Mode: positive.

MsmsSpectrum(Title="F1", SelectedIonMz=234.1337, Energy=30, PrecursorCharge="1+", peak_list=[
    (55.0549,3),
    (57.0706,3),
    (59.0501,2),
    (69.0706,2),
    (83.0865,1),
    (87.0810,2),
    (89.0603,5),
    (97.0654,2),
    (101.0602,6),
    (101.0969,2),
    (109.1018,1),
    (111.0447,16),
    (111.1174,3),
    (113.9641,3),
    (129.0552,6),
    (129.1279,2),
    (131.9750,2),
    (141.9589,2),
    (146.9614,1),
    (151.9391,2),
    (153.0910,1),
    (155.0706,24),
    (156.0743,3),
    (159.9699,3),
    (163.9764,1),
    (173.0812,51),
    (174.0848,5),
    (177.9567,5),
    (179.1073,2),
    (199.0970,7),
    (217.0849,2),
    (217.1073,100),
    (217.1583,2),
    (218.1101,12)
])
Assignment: The ion is C10H20NO5+. Retention 1260 s.
Peak formulas, by exact mass: 89.0603 = C4H9O2+ (loss of C6H11NO3); 101.0602 = C5H9O2+ (loss of C5H11NO3); 111.0447 = C6H7O2+ (loss of C4H13NO3); 129.0552 = C6H9O3+ (loss of C4H11NO2); 155.0706 = C8H11O3+ (loss of C2H9NO2); 173.0812 = C8H13O4+ (loss of C2H7NO); 199.0970 = C10H15O4+ (loss of H2O + NH3); 217.1073 = C10H17O5+ (loss of NH3)

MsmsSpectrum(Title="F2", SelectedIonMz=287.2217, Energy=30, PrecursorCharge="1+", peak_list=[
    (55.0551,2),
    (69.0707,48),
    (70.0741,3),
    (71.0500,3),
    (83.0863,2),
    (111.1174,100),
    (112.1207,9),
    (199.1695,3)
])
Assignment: [M+H]+ of C16H30O4: 2,2,4-Trimethyl-1,3-pentadienol diisobutyrate, CC(C)C(=O)OCC(C)(C)C(OC(=O)C(C)C)C(C)C. Likely class: Carboxylic acids and derivatives. Retention 1243 s.
Possible structures for C16H30O4 [M+H]+ (probability): 2,2,4-Trimethyl-1,3-pentadienol diisobutyrate, CC(C)C(=O)OCC(C)(C)C(OC(=O)C(C)C)C(C)C: 0.93; none of these: 0.07
Peak formulas, by exact mass: 69.0707 = C5H9+; 111.1174 = C8H15+ (loss of C8H16O4)

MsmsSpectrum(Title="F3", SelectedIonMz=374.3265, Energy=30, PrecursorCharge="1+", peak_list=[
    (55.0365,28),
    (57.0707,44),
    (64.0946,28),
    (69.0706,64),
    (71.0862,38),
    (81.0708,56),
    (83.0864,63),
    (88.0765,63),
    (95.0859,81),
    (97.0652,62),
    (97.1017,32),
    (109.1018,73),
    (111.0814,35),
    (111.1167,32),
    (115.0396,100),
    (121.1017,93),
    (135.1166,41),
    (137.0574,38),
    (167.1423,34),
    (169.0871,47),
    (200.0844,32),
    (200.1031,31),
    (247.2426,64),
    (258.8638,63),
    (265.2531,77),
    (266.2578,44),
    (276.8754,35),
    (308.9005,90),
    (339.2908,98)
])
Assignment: The ion is C21H44NO4+. Retention 1210 s.
Peak formulas, by exact mass: 57.0707 = C4H9+; 69.0706 = C5H9+; 71.0862 = C5H11+; 81.0708 = C6H9+; 83.0864 = C6H11+; 95.0859 = C7H11+; 97.0652 = C6H9O+; 97.1017 = C7H13+; 109.1018 = C8H13+; 111.0814 = C7H11O+; 111.1167 = C8H15+; 115.0396 = C5H7O3+; 121.1017 = C9H13+; 135.1166 = C10H15+; 169.0871 = C9H13O3+; 247.2426 = C18H31+ (loss of C3H13NO4); 265.2531 = C18H33O+ (loss of C3H11NO3); 339.2908 = C21H39O3+ (loss of H2O + NH3)

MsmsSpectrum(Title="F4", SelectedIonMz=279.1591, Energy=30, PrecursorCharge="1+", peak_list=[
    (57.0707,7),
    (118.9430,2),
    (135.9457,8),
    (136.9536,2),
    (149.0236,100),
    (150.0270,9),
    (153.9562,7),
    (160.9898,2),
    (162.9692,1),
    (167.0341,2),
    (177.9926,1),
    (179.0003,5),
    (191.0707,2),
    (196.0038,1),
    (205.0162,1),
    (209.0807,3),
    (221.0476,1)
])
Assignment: Ion C16H23O4+, likely [M+H]+ of C16H22O4; structure open. Likely class: Benzene and substituted derivatives. Retention 1228 s.
Possible structures for C16H22O4 [M+H]+ (probability): Dibutyl phthalate, CCCCOC(=O)c1ccccc1C(=O)OCCCC: 0.30; Diisobutyl phthalate, CC(C)COC(=O)c1ccccc1C(=O)OCC(C)C: 0.09; none of these: 0.61
Peak formulas, by exact mass: 57.0707 = C4H9+; 149.0236 = C8H5O3+ (loss of C8H18O)

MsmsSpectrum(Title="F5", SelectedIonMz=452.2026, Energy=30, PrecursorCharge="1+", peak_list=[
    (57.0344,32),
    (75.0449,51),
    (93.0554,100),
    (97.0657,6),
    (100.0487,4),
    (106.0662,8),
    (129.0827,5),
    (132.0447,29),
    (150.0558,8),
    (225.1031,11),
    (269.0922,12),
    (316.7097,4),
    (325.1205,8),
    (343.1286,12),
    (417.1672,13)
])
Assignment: Ion C21H30N3O8+, likely [M+NH4]+ of C21H26N2O8; structure open. Retention 1236 s.
Possible structures for C21H26N2O8 [M+NH4]+ (probability): O=C(Nc1ccc(Cc2ccc(NC(=O)OCC(O)CO)cc2)cc1)OCC(O)CO (in silico): 0.21; O=C(Nc1ccc(Cc2ccc(NC(=O)OC(CO)CO)cc2)cc1)OC(CO)CO: 0.06; none of these: 0.73
Peak formulas, by exact mass: 57.0344 = C3H5O+; 75.0449 = C3H7O2+; 93.0554 = C3H9O3+; 97.0657 = C6H9O+; 106.0662 = C7H8N+; 132.0447 = C8H6NO+; 150.0558 = C8H8NO2+; 225.1031 = C14H13N2O+; 417.1672 = C21H25N2O7+ (loss of H2O + NH3)

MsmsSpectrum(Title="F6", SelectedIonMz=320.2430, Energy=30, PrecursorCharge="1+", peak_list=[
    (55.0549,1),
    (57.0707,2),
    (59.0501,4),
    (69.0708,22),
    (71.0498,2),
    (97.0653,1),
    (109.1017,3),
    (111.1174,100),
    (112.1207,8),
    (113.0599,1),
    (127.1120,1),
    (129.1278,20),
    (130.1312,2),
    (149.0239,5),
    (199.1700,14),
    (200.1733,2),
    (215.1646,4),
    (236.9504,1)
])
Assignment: Ion C16H34NO5+, likely [M+NH4]+ of C16H30O5; structure open. Retention 1216 s.
Peak formulas, by exact mass: 69.0708 = C5H9+; 111.1174 = C8H15+; 129.1278 = C8H17O+ (loss of C8H17NO4); 199.1700 = C12H23O2+ (loss of C4H11NO3)

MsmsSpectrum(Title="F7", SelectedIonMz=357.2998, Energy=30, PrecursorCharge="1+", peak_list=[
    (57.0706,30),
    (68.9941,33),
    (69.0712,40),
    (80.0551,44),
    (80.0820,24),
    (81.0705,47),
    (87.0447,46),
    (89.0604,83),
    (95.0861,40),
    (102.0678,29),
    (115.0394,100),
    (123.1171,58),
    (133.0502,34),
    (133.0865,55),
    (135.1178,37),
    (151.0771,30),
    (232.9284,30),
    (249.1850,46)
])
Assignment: The ion is C21H41O4+. Retention 1210 s.
Peak formulas, by exact mass: 57.0706 = C4H9+; 81.0705 = C6H9+; 87.0447 = C4H7O2+; 95.0861 = C7H11+; 115.0394 = C5H7O3+; 123.1171 = C9H15+; 133.0502 = C5H9O4+; 135.1178 = C10H15+

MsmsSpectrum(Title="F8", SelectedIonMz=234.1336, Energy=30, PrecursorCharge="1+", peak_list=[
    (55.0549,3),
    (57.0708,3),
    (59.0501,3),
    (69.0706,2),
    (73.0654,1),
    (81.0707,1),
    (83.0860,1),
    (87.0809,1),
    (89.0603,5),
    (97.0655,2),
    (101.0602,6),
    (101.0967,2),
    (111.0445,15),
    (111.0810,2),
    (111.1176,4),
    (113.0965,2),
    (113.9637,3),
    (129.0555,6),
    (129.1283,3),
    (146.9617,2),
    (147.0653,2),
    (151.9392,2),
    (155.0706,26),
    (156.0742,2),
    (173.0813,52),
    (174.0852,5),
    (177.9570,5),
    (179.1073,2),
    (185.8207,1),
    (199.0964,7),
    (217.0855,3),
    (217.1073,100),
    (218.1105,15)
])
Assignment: The ion is C10H20NO5+. Retention 1242 s.
Peak formulas, by exact mass: 89.0603 = C4H9O2+ (loss of C6H11NO3); 101.0602 = C5H9O2+ (loss of C5H11NO3); 111.0445 = C6H7O2+ (loss of C4H13NO3); 111.1176 = C8H15+ (loss of C2H5NO5); 129.0555 = C6H9O3+ (loss of C4H11NO2); 155.0706 = C8H11O3+ (loss of C2H9NO2); 173.0813 = C8H13O4+ (loss of C2H7NO); 199.0964 = C10H15O4+ (loss of H2O + NH3); 217.1073 = C10H17O5+ (loss of NH3)

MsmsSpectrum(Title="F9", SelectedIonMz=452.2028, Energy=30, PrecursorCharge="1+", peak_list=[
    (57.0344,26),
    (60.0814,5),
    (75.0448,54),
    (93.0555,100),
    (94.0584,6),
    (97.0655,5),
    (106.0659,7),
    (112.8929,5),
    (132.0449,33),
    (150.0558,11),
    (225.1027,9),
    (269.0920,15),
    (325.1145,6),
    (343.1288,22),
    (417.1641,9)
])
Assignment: Ion C21H30N3O8+, likely [M+NH4]+ of C21H26N2O8; structure open. Likely class: Benzene and substituted derivatives. Retention 1219 s.
Possible structures for C21H26N2O8 [M+NH4]+ (probability): O=C(Nc1ccc(Cc2ccc(NC(=O)OCC(O)CO)cc2)cc1)OCC(O)CO (in silico): 0.21; O=C(Nc1ccc(Cc2ccc(NC(=O)OC(CO)CO)cc2)cc1)OC(CO)CO: 0.06; none of these: 0.73
Peak formulas, by exact mass: 57.0344 = C3H5O+; 60.0814 = C3H10N+; 75.0448 = C3H7O2+; 93.0555 = C3H9O3+; 97.0655 = C6H9O+; 106.0659 = C7H8N+; 132.0449 = C8H6NO+; 150.0558 = C8H8NO2+; 225.1027 = C14H13N2O+

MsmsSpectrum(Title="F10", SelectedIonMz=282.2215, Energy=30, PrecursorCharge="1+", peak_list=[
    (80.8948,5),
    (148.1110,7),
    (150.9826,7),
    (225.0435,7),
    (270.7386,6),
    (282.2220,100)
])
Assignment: Unassigned. Retention 1220 s.

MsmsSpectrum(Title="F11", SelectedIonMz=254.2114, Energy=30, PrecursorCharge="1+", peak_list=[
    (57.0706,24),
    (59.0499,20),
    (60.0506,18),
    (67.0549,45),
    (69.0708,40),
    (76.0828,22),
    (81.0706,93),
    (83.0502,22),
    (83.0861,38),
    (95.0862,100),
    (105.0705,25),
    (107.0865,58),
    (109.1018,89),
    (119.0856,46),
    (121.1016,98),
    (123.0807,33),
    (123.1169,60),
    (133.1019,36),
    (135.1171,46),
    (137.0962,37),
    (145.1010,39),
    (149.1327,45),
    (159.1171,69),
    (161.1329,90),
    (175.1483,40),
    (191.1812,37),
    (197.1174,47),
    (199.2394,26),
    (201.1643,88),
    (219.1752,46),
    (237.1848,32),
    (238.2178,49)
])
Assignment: Ion C15H28NO2+, likely [M+NH4]+ of C15H24O2; structure open. Retention 1231 s.
Peak formulas, by exact mass: 57.0706 = C4H9+ (loss of C11H19NO2); 59.0499 = C3H7O+ (loss of C12H21NO); 67.0549 = C5H7+ (loss of C10H21NO2); 69.0708 = C5H9+ (loss of C10H19NO2); 81.0706 = C6H9+ (loss of C9H19NO2); 83.0502 = C5H7O+ (loss of C10H21NO); 83.0861 = C6H11+ (loss of C9H17NO2); 95.0862 = C7H11+ (loss of C8H17NO2); 105.0705 = C8H9+ (loss of C7H19NO2); 107.0865 = C8H11+ (loss of C7H17NO2); 109.1018 = C8H13+ (loss of C7H15NO2); 119.0856 = C9H11+ (loss of C6H17NO2); 121.1016 = C9H13+ (loss of C6H15NO2); 123.0807 = C8H11O+ (loss of C7H17NO); 123.1169 = C9H15+ (loss of C6H13NO2); 133.1019 = C10H13+ (loss of C5H15NO2); 135.1171 = C10H15+ (loss of C5H13NO2); 137.0962 = C9H13O+ (loss of C6H15NO); 149.1327 = C11H17+ (loss of C4H11NO2); 159.1171 = C12H15+ (loss of C3H13NO2); 161.1329 = C12H17+ (loss of C3H11NO2); 175.1483 = C13H19+ (loss of C2H9NO2); 201.1643 = C15H21+ (loss of 2 H2O + NH3); 219.1752 = C15H23O+ (loss of H2O + NH3); 237.1848 = C15H25O2+ (loss of NH3)

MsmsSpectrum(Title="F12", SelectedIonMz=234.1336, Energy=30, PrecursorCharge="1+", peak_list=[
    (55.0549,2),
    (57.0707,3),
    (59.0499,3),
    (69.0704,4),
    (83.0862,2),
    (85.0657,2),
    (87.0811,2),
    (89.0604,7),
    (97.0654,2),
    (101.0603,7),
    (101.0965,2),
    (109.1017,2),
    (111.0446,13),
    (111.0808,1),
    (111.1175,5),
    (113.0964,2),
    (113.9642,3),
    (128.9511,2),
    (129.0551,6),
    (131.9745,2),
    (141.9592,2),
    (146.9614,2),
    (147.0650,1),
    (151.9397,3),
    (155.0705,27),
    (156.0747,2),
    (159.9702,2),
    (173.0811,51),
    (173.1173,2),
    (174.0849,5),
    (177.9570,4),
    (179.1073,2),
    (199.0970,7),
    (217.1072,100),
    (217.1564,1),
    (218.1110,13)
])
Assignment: The ion is C10H20NO5+. Retention 1225 s.
Peak formulas, by exact mass: 89.0604 = C4H9O2+ (loss of C6H11NO3); 101.0603 = C5H9O2+ (loss of C5H11NO3); 111.0446 = C6H7O2+ (loss of C4H13NO3); 111.1175 = C8H15+ (loss of C2H5NO5); 129.0551 = C6H9O3+ (loss of C4H11NO2); 155.0705 = C8H11O3+ (loss of C2H9NO2); 173.0811 = C8H13O4+ (loss of C2H7NO); 199.0970 = C10H15O4+ (loss of H2O + NH3); 217.1072 = C10H17O5+ (loss of NH3)

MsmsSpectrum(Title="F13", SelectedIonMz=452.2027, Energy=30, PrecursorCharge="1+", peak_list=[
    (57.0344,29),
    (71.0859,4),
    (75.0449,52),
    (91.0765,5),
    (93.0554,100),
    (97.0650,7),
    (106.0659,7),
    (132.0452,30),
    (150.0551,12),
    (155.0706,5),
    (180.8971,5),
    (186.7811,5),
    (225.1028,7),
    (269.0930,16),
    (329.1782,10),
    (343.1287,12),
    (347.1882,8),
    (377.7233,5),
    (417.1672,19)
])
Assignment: Ion C21H30N3O8+, likely [M+NH4]+ of C21H26N2O8; structure open. Retention 1254 s.
Possible structures for C21H26N2O8 [M+NH4]+ (probability): O=C(Nc1ccc(Cc2ccc(NC(=O)OCC(O)CO)cc2)cc1)OCC(O)CO (in silico): 0.21; O=C(Nc1ccc(Cc2ccc(NC(=O)OC(CO)CO)cc2)cc1)OC(CO)CO: 0.06; none of these: 0.73
Peak formulas, by exact mass: 57.0344 = C3H5O+; 71.0859 = C5H11+; 75.0449 = C3H7O2+; 91.0765 = C4H11O2+; 93.0554 = C3H9O3+; 97.0650 = C6H9O+; 106.0659 = C7H8N+; 132.0452 = C8H6NO+; 150.0551 = C8H8NO2+; 155.0706 = C8H11O3+; 225.1028 = C14H13N2O+; 417.1672 = C21H25N2O7+ (loss of H2O + NH3)

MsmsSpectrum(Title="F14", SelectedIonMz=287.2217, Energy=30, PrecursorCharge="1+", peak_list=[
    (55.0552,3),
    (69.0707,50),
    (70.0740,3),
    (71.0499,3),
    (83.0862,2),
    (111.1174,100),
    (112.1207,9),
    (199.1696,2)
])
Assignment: [M+H]+ of C16H30O4: 2,2,4-Trimethyl-1,3-pentadienol diisobutyrate, CC(C)C(=O)OCC(C)(C)C(OC(=O)C(C)C)C(C)C. Retention 1261 s.
Possible structures for C16H30O4 [M+H]+ (probability): 2,2,4-Trimethyl-1,3-pentadienol diisobutyrate, CC(C)C(=O)OCC(C)(C)C(OC(=O)C(C)C)C(C)C: 0.93; none of these: 0.07
Peak formulas, by exact mass: 69.0707 = C5H9+; 111.1174 = C8H15+ (loss of C8H16O4)

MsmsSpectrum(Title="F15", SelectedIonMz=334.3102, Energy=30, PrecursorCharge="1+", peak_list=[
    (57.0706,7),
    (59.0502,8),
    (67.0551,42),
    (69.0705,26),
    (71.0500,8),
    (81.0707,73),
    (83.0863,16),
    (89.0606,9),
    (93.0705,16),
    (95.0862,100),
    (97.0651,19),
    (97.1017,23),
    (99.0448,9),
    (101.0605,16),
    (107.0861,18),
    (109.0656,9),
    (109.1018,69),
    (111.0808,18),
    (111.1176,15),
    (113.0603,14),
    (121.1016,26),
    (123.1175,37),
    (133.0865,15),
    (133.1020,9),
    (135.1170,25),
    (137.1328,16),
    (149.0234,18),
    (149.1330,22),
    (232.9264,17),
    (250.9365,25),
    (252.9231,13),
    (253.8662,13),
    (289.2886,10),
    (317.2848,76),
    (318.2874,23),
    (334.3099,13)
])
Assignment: The ion is C22H40NO+. Retention 1264 s.
Peak formulas, by exact mass: 57.0706 = C4H9+; 59.0502 = C3H7O+; 67.0551 = C5H7+; 69.0705 = C5H9+; 71.0500 = C4H7O+; 81.0707 = C6H9+; 83.0863 = C6H11+; 93.0705 = C7H9+; 95.0862 = C7H11+; 97.0651 = C6H9O+; 97.1017 = C7H13+; 107.0861 = C8H11+; 109.0656 = C7H9O+; 109.1018 = C8H13+; 111.0808 = C7H11O+; 111.1176 = C8H15+; 121.1016 = C9H13+; 123.1175 = C9H15+; 133.1020 = C10H13+; 135.1170 = C10H15+ (loss of C12H25NO); 137.1328 = C10H17+ (loss of C12H23NO); 149.1330 = C11H17+ (loss of C11H23NO); 317.2848 = C22H37O+ (loss of NH3); 334.3099 = precursor

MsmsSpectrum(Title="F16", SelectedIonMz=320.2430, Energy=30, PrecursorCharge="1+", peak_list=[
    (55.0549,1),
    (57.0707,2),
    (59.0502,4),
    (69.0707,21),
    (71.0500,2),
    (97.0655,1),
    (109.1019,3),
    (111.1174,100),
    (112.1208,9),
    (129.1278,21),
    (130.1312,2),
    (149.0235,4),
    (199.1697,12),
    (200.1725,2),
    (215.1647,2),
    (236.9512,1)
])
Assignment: Ion C16H34NO5+, likely [M+NH4]+ of C16H30O5; structure open. Retention 1252 s.
Peak formulas, by exact mass: 69.0707 = C5H9+; 111.1174 = C8H15+; 129.1278 = C8H17O+ (loss of C8H17NO4); 199.1697 = C12H23O2+ (loss of C4H11NO3)

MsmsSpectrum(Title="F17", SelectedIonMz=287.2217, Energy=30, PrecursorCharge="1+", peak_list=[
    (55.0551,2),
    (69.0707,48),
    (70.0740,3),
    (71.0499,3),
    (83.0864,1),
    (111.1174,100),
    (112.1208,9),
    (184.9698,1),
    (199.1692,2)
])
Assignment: [M+H]+ of C16H30O4: 2,2,4-Trimethyl-1,3-pentadienol diisobutyrate, CC(C)C(=O)OCC(C)(C)C(OC(=O)C(C)C)C(C)C. Likely class: Carboxylic acids and derivatives. Retention 1227 s.
Possible structures for C16H30O4 [M+H]+ (probability): 2,2,4-Trimethyl-1,3-pentadienol diisobutyrate, CC(C)C(=O)OCC(C)(C)C(OC(=O)C(C)C)C(C)C: 0.93; none of these: 0.07
Peak formulas, by exact mass: 69.0707 = C5H9+; 111.1174 = C8H15+ (loss of C8H16O4)

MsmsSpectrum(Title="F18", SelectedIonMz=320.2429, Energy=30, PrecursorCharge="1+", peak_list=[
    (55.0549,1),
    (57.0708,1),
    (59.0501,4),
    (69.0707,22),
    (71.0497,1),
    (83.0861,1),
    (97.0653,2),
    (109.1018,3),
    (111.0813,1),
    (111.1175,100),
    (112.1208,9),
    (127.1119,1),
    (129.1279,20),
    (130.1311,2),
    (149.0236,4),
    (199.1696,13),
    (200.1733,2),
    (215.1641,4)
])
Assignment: Ion C16H34NO5+, likely [M+NH4]+ of C16H30O5; structure open. Retention 1234 s.
Peak formulas, by exact mass: 69.0707 = C5H9+; 111.1175 = C8H15+; 129.1279 = C8H17O+ (loss of C8H17NO4); 199.1696 = C12H23O2+ (loss of C4H11NO3)

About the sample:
Species named by the depositors: Reticulitermes speratus
Instrument: Q Exactive
This injection: organism: Reticulitermes speratus; tissue: King food; isolate: KF_MT552
